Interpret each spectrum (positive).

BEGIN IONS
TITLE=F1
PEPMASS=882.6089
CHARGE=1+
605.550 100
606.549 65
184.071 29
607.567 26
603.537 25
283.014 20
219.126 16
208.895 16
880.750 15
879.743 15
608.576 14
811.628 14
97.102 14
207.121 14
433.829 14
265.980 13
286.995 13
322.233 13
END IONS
Main product ions: 607.567 C39H75O4+, 605.550 C39H73O4+. phosphatidylinositol; PI 36:1; C45H85O13P; [M+NH4]+. tR 795 s.

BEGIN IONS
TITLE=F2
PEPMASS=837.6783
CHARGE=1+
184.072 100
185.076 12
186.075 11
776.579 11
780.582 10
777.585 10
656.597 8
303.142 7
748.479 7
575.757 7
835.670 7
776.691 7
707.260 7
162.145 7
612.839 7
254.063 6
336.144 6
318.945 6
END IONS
Composition C47H95N2NaO6P+; not identified further. Another ion of the same compound would help confirm this. Confidence 0.93. tR 797 s.

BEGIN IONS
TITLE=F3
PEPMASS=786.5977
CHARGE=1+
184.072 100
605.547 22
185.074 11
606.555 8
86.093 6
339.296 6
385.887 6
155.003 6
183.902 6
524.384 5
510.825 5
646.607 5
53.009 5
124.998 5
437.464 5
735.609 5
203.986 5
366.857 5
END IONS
Fragment formulas: 605.547 C39H73O4+, 524.384 C30H55NO4P+, 124.998 C2H6O4P+. Fragments are those of a phosphatidylcholine. Mass fits PC 36:2, C44H84NO8P, as [M+H]+. tR 805 s.

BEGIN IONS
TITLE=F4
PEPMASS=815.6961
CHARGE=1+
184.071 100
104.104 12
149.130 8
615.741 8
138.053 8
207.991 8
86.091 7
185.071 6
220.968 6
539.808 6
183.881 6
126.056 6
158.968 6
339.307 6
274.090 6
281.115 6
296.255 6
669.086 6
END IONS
Fragments are those of a sphingomyelin. Mass fits SM 42:1;O2, C47H95N2O6P, as [M+H]+. tR 807 s.

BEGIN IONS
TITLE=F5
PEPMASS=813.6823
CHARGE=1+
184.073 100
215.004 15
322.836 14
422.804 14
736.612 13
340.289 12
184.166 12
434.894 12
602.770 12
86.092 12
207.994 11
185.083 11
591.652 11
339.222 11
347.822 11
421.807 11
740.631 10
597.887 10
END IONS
Level 3: SM 42:2;O2 | C47H93N2O6P | [M+H]+. tR 808 s.

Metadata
Mass spectrometer: maXis
Study design: Cultured microbial communities from cystic fibrosis sputum were grown in tubes and sectioned along an oxygen gradient. Tubes were treated with antibiotics (tobramycin) or left untreated, and sections were profiled by LC-MS.
Sample: run type: blank
Dataset: 3D WinCF Tubes
